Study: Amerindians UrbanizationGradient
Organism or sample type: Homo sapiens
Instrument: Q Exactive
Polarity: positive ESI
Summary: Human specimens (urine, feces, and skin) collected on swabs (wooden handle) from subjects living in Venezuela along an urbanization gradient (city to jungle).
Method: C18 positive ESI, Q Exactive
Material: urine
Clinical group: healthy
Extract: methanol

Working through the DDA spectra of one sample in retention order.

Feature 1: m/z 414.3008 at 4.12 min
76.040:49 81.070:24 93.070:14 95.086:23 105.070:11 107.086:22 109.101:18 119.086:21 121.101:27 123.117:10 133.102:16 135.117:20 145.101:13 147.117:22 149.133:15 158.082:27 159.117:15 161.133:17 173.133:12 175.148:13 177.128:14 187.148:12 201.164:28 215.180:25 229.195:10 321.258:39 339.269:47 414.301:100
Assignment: The ion is C26H40NO3+.
Peak formulas, by exact mass: 414.301 = C26H40NO3+ precursor; 339.269 = C24H35O+; 321.258 = C24H33+; 229.195 = C17H25+; 215.180 = C16H23+; 201.164 = C15H21+; 187.148 = C14H19+; 177.128 = C12H17O+; 175.148 = C13H19+; 173.133 = C13H17+; 161.133 = C12H17+; 159.117 = C12H15+; 158.082 = C7H12NO3+; 149.133 = C11H17+; 147.117 = C11H15+; 145.101 = C11H13+; 135.117 = C10H15+; 133.102 = C10H13+; 123.117 = C9H15+; 121.101 = C9H13+; 119.086 = C9H11+; 109.101 = C8H13+; 107.086 = C8H11+; 105.070 = C8H9+; 95.086 = C7H11+; 93.070 = C7H9+; 81.070 = C6H9+; 76.040 = C2H6NO2+

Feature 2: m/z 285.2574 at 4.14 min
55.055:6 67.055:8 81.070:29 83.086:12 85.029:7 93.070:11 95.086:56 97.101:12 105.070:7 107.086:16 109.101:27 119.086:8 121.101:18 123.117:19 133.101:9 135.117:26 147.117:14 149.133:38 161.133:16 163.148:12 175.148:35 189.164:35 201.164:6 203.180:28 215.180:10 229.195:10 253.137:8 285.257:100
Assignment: The ion is C21H33+. Class: Steroids and steroid derivatives.
Peak formulas, by exact mass: 285.257 = C21H33+ precursor; 229.195 = C17H25+; 215.180 = C16H23+; 203.180 = C15H23+; 201.164 = C15H21+; 189.164 = C14H21+; 175.148 = C13H19+; 163.148 = C12H19+; 161.133 = C12H17+; 149.133 = C11H17+; 147.117 = C11H15+; 135.117 = C10H15+; 133.101 = C10H13+; 123.117 = C9H15+; 121.101 = C9H13+; 119.086 = C9H11+; 109.101 = C8H13+; 107.086 = C8H11+; 105.070 = C8H9+; 97.101 = C7H13+; 95.086 = C7H11+; 93.070 = C7H9+; 83.086 = C6H11+; 81.070 = C6H9+; 67.055 = C5H7+; 55.055 = C4H7+
Ranked candidates: 0.46 pregnanediol, CC(O)C1CCC2C3CCC4CC(O)CCC4(C)C3CCC12C as [M+H-2H2O]+; 0.04 5alpha-pregnene-3beta-ol, C=CC1CCC2C3CCC4CC(O)CCC4(C)C3CCC12C as [M+H-H2O]+; 0.50 not listed

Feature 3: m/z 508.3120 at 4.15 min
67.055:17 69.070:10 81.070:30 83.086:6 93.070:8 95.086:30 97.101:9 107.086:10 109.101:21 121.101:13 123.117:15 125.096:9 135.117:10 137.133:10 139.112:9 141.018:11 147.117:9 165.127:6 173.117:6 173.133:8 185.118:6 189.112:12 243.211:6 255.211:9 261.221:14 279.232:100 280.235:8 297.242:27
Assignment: Ion C24H46NO10+, likely [M+NH4]+ of C24H42O10; structure open.
Peak formulas, by exact mass: 297.242 = C18H33O3+; 279.232 = C18H31O2+; 261.221 = C18H29O+; 255.211 = C19H27+; 243.211 = C18H27+; 189.112 = C9H17O4+; 185.118 = C10H17O3+; 173.133 = C13H17+; 173.117 = C9H17O3+; 165.127 = C11H17O+; 147.117 = C11H15+; 141.018 = C6H5O4+; 139.112 = C9H15O+; 137.133 = C10H17+; 135.117 = C10H15+; 125.096 = C8H13O+; 123.117 = C9H15+; 121.101 = C9H13+; 109.101 = C8H13+; 107.086 = C8H11+; 97.101 = C7H13+; 95.086 = C7H11+; 93.070 = C7H9+; 83.086 = C6H11+; 81.070 = C6H9+; 69.070 = C5H9+; 67.055 = C5H7+
Ranked candidates for C24H42O10 [M+NH4]+: 0.11 12-Hydroxy-13-O-glucuronoside-octadec-9Z-enoate, CCCCCC(O)C(CC=CCCCCCCCC(=O)O)OC1OC(C(=O)O)C(O)C(O)C1O; 0.11 12-O-Glucuronoside-13-hydroxyoctadec-9Z-enoate, CCCCCC(OC1OC(C(=O)O)C(O)C(O)C1O)C(O)CC=CCCCCCCCC(=O)O; 0.06 9-Hydroxy-10-O-glucuronoside-12Z-octadecenoate, CCCCCC=CCC(OC1OC(C(=O)O)C(O)C(O)C1O)C(O)CCCCCCCC(=O)O; 0.04 10-Hydroxy-octadec-12Z-enoate-9-glucuronide, CCCCCC=CCC(O)C(CCCCCCCC(=O)O)OC1OC(C(=O)O)C(O)C(O)C1O; 0.68 not listed

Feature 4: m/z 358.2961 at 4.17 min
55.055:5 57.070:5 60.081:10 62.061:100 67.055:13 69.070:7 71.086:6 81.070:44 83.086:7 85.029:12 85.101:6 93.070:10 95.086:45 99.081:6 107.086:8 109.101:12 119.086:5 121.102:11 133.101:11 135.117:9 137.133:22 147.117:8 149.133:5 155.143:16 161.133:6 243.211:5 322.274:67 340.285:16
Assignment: The ion is C20H40NO4+.
Peak formulas, by exact mass: 340.285 = C20H38NO3+; 322.274 = C20H36NO2+; 243.211 = C18H27+; 161.133 = C12H17+; 155.143 = C10H19O+; 149.133 = C11H17+; 147.117 = C11H15+; 137.133 = C10H17+; 135.117 = C10H15+; 133.101 = C10H13+; 121.102 = C9H13+; 119.086 = C9H11+; 109.101 = C8H13+; 107.086 = C8H11+; 99.081 = C6H11O+; 95.086 = C7H11+; 93.070 = C7H9+; 85.101 = C6H13+; 85.029 = C4H5O2+; 83.086 = C6H11+; 81.070 = C6H9+; 71.086 = C5H11+; 69.070 = C5H9+; 67.055 = C5H7+; 62.061 = C2H8NO+; 60.081 = C3H10N+; 57.070 = C4H9+; 55.055 = C4H7+

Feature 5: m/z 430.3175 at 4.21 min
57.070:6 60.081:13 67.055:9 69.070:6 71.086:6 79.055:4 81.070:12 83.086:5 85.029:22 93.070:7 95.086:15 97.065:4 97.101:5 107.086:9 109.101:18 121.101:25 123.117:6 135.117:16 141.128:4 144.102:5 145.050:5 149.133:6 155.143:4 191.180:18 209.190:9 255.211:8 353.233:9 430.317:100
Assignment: Lipid: CAR 16:1;O2 (C23H43NO6, [M+H]+).
Peak formulas, by exact mass: 430.317 = C23H44NO6+ precursor; 353.233 = C20H33O5+; 209.190 = C14H25O+; 191.180 = C14H23+; 155.143 = C10H19O+; 149.133 = C11H17+; 145.050 = C6H9O4+; 144.102 = C7H14NO2+; 141.128 = C9H17O+; 135.117 = C10H15+; 123.117 = C9H15+; 121.101 = C9H13+; 109.101 = C8H13+; 107.086 = C8H11+; 97.101 = C7H13+; 97.065 = C6H9O+; 95.086 = C7H11+; 93.070 = C7H9+; 85.029 = C4H5O2+; 83.086 = C6H11+; 81.070 = C6H9+; 79.055 = C6H7+; 71.086 = C5H11+; 69.070 = C5H9+; 67.055 = C5H7+; 60.081 = C3H10N+; 57.070 = C4H9+

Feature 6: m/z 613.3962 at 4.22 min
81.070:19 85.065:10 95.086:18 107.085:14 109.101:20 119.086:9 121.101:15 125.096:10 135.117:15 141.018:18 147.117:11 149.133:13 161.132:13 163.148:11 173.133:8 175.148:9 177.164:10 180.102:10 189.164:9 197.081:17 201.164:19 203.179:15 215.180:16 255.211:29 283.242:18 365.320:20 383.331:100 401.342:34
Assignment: Ion C33H57O10+, likely [M+H]+ of C33H56O10; structure open.
Peak formulas, by exact mass: 401.342 = C27H45O2+; 383.331 = C27H43O+; 283.242 = C21H31+; 255.211 = C19H27+; 215.180 = C16H23+; 203.179 = C15H23+; 201.164 = C15H21+; 197.081 = C10H13O4+; 189.164 = C14H21+; 177.164 = C13H21+; 175.148 = C13H19+; 173.133 = C13H17+; 163.148 = C12H19+; 161.132 = C12H17+; 149.133 = C11H17+; 147.117 = C11H15+; 141.018 = C6H5O4+; 135.117 = C10H15+; 125.096 = C8H13O+; 121.101 = C9H13+; 119.086 = C9H11+; 109.101 = C8H13+; 107.085 = C8H11+; 95.086 = C7H11+; 85.065 = C5H9O+; 81.070 = C6H9+

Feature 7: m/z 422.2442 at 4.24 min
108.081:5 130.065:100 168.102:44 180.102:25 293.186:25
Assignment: Ion C25H32N3O3+, likely [M+H]+ of C25H31N3O3; structure open.
Peak formulas, by exact mass: 293.186 = C16H25N2O3+; 180.102 = C10H14NO2+; 168.102 = C9H14NO2+; 130.065 = C9H8N+; 108.081 = C7H10N+

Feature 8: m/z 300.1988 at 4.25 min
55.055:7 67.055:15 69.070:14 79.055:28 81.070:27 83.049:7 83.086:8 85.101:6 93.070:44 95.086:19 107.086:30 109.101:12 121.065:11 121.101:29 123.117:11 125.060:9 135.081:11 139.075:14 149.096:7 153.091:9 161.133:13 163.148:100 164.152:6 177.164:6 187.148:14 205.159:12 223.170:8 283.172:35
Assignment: The ion is C16H30NO2S+.
Peak formulas, by exact mass: 283.172 = C16H27O2S+; 223.170 = C14H23O2+; 205.159 = C14H21O+; 187.148 = C14H19+; 177.164 = C13H21+; 163.148 = C12H19+; 161.133 = C12H17+; 153.091 = C9H13O2+; 149.096 = C10H13O+; 139.075 = C8H11O2+; 135.081 = C9H11O+; 125.060 = C7H9O2+; 123.117 = C9H15+; 121.101 = C9H13+; 121.065 = C8H9O+; 109.101 = C8H13+; 107.086 = C8H11+; 95.086 = C7H11+; 93.070 = C7H9+; 85.101 = C6H13+; 83.086 = C6H11+; 83.049 = C5H7O+; 81.070 = C6H9+; 79.055 = C6H7+; 69.070 = C5H9+; 67.055 = C5H7+; 55.055 = C4H7+

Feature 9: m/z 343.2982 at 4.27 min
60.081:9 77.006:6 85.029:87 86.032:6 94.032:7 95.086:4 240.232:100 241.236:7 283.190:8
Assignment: Lauramidopropyl betaine, CCCCCCCCCCCC(=O)NCCC[N+](C)(C)CC(=O)[O-] or a close isomer (C19H39N2O3, [M]+). Class: Carboxylic acids and derivatives.
Peak formulas, by exact mass: 240.232 = C15H30NO+; 95.086 = C7H11+; 85.029 = C4H5O2+; 60.081 = C3H10N+
Ranked candidates for C19H38N2O3 [M]+: 0.96 Lauramidopropyl betaine, CCCCCCCCCCCC(=O)NCCC[N+](C)(C)CC(=O)[O-]; 0.04 not listed

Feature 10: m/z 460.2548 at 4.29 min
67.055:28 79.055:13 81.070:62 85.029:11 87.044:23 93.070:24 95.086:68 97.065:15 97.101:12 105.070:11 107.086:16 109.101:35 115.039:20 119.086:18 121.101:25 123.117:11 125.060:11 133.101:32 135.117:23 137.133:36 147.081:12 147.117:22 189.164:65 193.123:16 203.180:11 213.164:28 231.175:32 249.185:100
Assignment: Ion C22H38NO9+, likely [M+NH4]+ of C22H34O9; structure open.
Peak formulas, by exact mass: 249.185 = C16H25O2+; 231.175 = C16H23O+; 213.164 = C16H21+; 203.180 = C15H23+; 193.123 = C12H17O2+; 189.164 = C14H21+; 147.117 = C11H15+; 147.081 = C10H11O+; 137.133 = C10H17+; 135.117 = C10H15+; 133.101 = C10H13+; 125.060 = C7H9O2+; 123.117 = C9H15+; 121.101 = C9H13+; 119.086 = C9H11+; 115.039 = C5H7O3+; 109.101 = C8H13+; 107.086 = C8H11+; 105.070 = C8H9+; 97.101 = C7H13+; 97.065 = C6H9O+; 95.086 = C7H11+; 93.070 = C7H9+; 87.044 = C4H7O2+; 85.029 = C4H5O2+; 81.070 = C6H9+; 79.055 = C6H7+; 67.055 = C5H7+

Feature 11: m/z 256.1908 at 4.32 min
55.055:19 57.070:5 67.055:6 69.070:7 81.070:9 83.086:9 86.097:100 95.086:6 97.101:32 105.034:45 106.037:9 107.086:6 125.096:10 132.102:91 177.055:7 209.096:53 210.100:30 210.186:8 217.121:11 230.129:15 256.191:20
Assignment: The ion is C14H26NO3+.
Peak formulas, by exact mass: 256.191 = C14H26NO3+ precursor; 210.186 = C13H24NO+; 132.102 = C6H14NO2+; 125.096 = C8H13O+; 107.086 = C8H11+; 105.034 = C7H5O+; 97.101 = C7H13+; 95.086 = C7H11+; 86.097 = C5H12N+; 83.086 = C6H11+; 81.070 = C6H9+; 69.070 = C5H9+; 67.055 = C5H7+; 57.070 = C4H9+; 55.055 = C4H7+

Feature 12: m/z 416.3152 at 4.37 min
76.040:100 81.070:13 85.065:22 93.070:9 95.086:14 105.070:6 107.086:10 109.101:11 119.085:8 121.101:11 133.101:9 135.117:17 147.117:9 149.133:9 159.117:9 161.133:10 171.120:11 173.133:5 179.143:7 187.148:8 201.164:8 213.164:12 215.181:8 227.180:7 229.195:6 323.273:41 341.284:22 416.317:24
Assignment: The ion is C26H42NO3+.
Peak formulas, by exact mass: 416.317 = C26H42NO3+ precursor; 341.284 = C24H37O+; 323.273 = C24H35+; 229.195 = C17H25+; 227.180 = C17H23+; 213.164 = C16H21+; 201.164 = C15H21+; 187.148 = C14H19+; 179.143 = C12H19O+; 173.133 = C13H17+; 161.133 = C12H17+; 159.117 = C12H15+; 149.133 = C11H17+; 147.117 = C11H15+; 135.117 = C10H15+; 133.101 = C10H13+; 121.101 = C9H13+; 119.085 = C9H11+; 109.101 = C8H13+; 107.086 = C8H11+; 105.070 = C8H9+; 95.086 = C7H11+; 93.070 = C7H9+; 85.065 = C5H9O+; 81.070 = C6H9+; 76.040 = C2H6NO2+

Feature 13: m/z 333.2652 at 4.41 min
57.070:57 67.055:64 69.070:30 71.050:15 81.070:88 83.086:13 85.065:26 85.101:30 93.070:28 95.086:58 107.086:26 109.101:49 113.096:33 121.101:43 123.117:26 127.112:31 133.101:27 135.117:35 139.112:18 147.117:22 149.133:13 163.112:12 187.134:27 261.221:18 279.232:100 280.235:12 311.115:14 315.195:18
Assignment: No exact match. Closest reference: FA 18:1;O2 ([M+H]+ 315.2530), shifted by +18.0106 (+H2O). That gives C18H37O5+. The link is tentative.
Peak formulas, by exact mass: 279.232 = C18H31O2+; 261.221 = C18H29O+; 163.112 = C11H15O+; 149.133 = C11H17+; 147.117 = C11H15+; 139.112 = C9H15O+; 135.117 = C10H15+; 133.101 = C10H13+; 127.112 = C8H15O+; 123.117 = C9H15+; 121.101 = C9H13+; 113.096 = C7H13O+; 109.101 = C8H13+; 107.086 = C8H11+; 95.086 = C7H11+; 93.070 = C7H9+; 85.101 = C6H13+; 85.065 = C5H9O+; 83.086 = C6H11+; 81.070 = C6H9+; 71.050 = C4H7O+; 69.070 = C5H9+; 67.055 = C5H7+; 57.070 = C4H9+

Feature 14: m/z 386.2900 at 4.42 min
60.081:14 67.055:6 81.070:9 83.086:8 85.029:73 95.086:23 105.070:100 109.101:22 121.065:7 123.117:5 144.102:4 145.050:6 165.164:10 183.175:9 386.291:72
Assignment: acylcarnitine; CAR 14:1;O; C21H39NO5; [M+H]+.
Peak formulas, by exact mass: 386.291 = C21H40NO5+ precursor; 183.175 = C12H23O+; 165.164 = C12H21+; 145.050 = C6H9O4+; 144.102 = C7H14NO2+; 123.117 = C9H15+; 121.065 = C8H9O+; 109.101 = C8H13+; 105.070 = C8H9+; 95.086 = C7H11+; 85.029 = C4H5O2+; 83.086 = C6H11+; 81.070 = C6H9+; 67.055 = C5H7+; 60.081 = C3H10N+

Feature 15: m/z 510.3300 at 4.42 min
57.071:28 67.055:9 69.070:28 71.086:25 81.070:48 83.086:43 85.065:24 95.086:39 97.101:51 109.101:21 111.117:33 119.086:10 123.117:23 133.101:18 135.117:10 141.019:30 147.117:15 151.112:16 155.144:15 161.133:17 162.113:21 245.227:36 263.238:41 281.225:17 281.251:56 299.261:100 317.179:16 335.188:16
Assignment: The ion is C24H48NO10+.
Peak formulas, by exact mass: 299.261 = C21H33N+•; 263.238 = C18H31O+; 245.227 = C18H29+; 162.113 = C7H16NO3+; 161.133 = C12H17+; 155.144 = C10H19O+; 151.112 = C10H15O+; 147.117 = C11H15+; 141.019 = C6H5O4+; 135.117 = C10H15+; 133.101 = C10H13+; 123.117 = C9H15+; 119.086 = C9H11+; 111.117 = C8H15+; 109.101 = C8H13+; 97.101 = C7H13+; 95.086 = C7H11+; 85.065 = C5H9O+; 83.086 = C6H11+; 81.070 = C6H9+; 71.086 = C5H11+; 69.070 = C5H9+; 67.055 = C5H7+; 57.071 = C4H9+

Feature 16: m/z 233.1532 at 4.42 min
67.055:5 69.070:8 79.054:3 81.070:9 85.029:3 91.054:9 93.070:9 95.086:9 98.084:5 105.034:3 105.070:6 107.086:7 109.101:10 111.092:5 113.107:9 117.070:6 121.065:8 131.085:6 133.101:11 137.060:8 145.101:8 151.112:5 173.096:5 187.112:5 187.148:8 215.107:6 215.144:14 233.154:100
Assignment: The ion is C15H21O2+.
Peak formulas, by exact mass: 233.154 = C15H21O2+ precursor; 215.144 = C15H19O+; 187.148 = C14H19+; 187.112 = C13H15O+; 173.096 = C12H13O+; 151.112 = C10H15O+; 145.101 = C11H13+; 137.060 = C8H9O2+; 133.101 = C10H13+; 131.085 = C10H11+; 121.065 = C8H9O+; 117.070 = C9H9+; 109.101 = C8H13+; 107.086 = C8H11+; 105.070 = C8H9+; 105.034 = C7H5O+; 95.086 = C7H11+; 93.070 = C7H9+; 91.054 = C7H7+; 85.029 = C4H5O2+; 81.070 = C6H9+; 79.054 = C6H7+; 69.070 = C5H9+; 67.055 = C5H7+

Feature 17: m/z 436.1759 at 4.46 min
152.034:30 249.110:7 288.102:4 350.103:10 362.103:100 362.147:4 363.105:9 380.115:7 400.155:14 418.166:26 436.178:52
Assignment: The ion is C25H26NO6+.
Peak formulas, by exact mass: 436.178 = C25H26NO6+ precursor; 418.166 = C25H24NO5+; 400.155 = C25H22NO4+; 380.115 = C21H18NO6+; 362.103 = C21H16NO5+; 350.103 = C20H16NO5+; 288.102 = C19H14NO2+; 152.034 = C7H6NO3+

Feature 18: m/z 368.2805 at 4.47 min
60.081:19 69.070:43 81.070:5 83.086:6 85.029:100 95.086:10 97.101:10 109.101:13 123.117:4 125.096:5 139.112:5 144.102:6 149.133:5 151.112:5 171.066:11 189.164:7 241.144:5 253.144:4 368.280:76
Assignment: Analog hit: CAR 18:2 | [M+H]+ | delta -56.0626 | -C4H8. So [M+H]+ of C21H37NO4. Probably C4H8 fewer (shorter chain); the site is not known. The link is tentative.
Peak formulas, by exact mass: 368.280 = C21H38NO4+ precursor; 189.164 = C14H21+; 144.102 = C7H14NO2+; 123.117 = C9H15+; 109.101 = C8H13+; 97.101 = C7H13+; 95.086 = C7H11+; 85.029 = C4H5O2+; 83.086 = C6H11+; 81.070 = C6H9+; 69.070 = C5H9+; 60.081 = C3H10N+

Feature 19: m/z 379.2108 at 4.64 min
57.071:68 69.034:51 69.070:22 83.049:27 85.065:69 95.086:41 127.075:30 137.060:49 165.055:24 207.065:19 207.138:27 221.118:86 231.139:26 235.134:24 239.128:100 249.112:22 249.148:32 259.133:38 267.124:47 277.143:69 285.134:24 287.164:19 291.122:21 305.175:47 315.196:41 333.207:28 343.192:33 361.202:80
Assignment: The ion is C21H31O6+.
Peak formulas, by exact mass: 361.202 = C21H29O5+; 343.192 = C21H27O4+; 333.207 = C20H29O4+; 315.196 = C20H27O3+; 305.175 = C18H25O4+; 291.122 = C16H19O5+; 287.164 = C18H23O3+; 285.134 = C14H21O6+; 277.143 = C16H21O4+; 267.124 = C14H19O5+; 259.133 = C16H19O3+; 249.148 = C15H21O3+; 249.112 = C14H17O4+; 239.128 = C13H19O4+; 235.134 = C14H19O3+; 231.139 = C15H19O2+; 221.118 = C13H17O3+; 207.138 = C13H19O2+; 207.065 = C11H11O4+; 165.055 = C9H9O3+; 137.060 = C8H9O2+; 127.075 = C7H11O2+; 95.086 = C7H11+; 85.065 = C5H9O+; 83.049 = C5H7O+; 69.070 = C5H9+; 69.034 = C4H5O+; 57.071 = C4H9+

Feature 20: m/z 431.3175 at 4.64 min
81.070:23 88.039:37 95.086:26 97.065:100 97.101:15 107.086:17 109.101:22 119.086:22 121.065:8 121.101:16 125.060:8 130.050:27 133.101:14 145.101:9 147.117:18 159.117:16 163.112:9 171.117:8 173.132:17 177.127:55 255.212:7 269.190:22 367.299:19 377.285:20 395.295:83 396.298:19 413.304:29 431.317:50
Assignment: CC(CCCC(C)C1CCC2C3C(O)CC4=CC(=O)CCC4(C)C3CCC12C)C(=O)O; C27H42O4, [M+H]+. No standard was run.
Peak formulas, by exact mass: 431.317 = C27H43O4+ precursor; 413.304 = C27H41O3+; 395.295 = C27H39O2+; 377.285 = C27H37O+; 367.299 = C26H39O+; 269.190 = C19H25O+; 255.212 = C19H27+; 177.127 = C12H17O+; 173.132 = C13H17+; 171.117 = C13H15+; 163.112 = C11H15O+; 159.117 = C12H15+; 147.117 = C11H15+; 145.101 = C11H13+; 133.101 = C10H13+; 125.060 = C7H9O2+; 121.101 = C9H13+; 121.065 = C8H9O+; 119.086 = C9H11+; 109.101 = C8H13+; 107.086 = C8H11+; 97.101 = C7H13+; 97.065 = C6H9O+; 95.086 = C7H11+; 81.070 = C6H9+
Ranked candidates for C27H42O4 [M+H]+: 0.93 CC(CCCC(C)C1CCC2C3C(O)CC4=CC(=O)CCC4(C)C3CCC12C)C(=O)O; 0.07 not listed

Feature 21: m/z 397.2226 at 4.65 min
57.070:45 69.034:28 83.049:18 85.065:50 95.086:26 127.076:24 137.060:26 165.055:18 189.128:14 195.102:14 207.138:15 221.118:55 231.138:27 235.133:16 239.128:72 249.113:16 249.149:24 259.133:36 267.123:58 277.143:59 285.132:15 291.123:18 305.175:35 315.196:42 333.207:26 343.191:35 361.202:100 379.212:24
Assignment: The ion is C21H33O7+.
Peak formulas, by exact mass: 379.212 = C21H31O6+; 361.202 = C21H29O5+; 343.191 = C21H27O4+; 333.207 = C20H29O4+; 315.196 = C20H27O3+; 305.175 = C18H25O4+; 277.143 = C16H21O4+; 267.123 = C14H19O5+; 249.149 = C15H21O3+; 249.113 = C14H17O4+; 239.128 = C13H19O4+; 235.133 = C14H19O3+; 231.138 = C15H19O2+; 221.118 = C13H17O3+; 207.138 = C13H19O2+; 195.102 = C11H15O3+; 189.128 = C13H17O+; 165.055 = C9H9O3+; 137.060 = C8H9O2+; 127.076 = C7H11O2+; 95.086 = C7H11+; 85.065 = C5H9O+; 83.049 = C5H7O+; 69.034 = C4H5O+; 57.070 = C4H9+

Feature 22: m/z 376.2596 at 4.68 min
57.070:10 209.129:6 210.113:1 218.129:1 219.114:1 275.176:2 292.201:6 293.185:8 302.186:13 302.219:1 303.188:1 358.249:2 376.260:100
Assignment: The ion is C21H34N3O3+. Class: Benzene and substituted derivatives.
Peak formulas, by exact mass: 376.260 = C21H34N3O3+ precursor; 358.249 = C21H32N3O2+; 302.186 = C17H24N3O2+; 293.185 = C16H25N2O3+; 292.201 = C16H26N3O2+; 275.176 = C16H23N2O2+; 219.114 = C12H15N2O2+; 218.129 = C12H16N3O+; 210.113 = C11H16NO3+; 209.129 = C11H17N2O2+; 57.070 = C4H9+
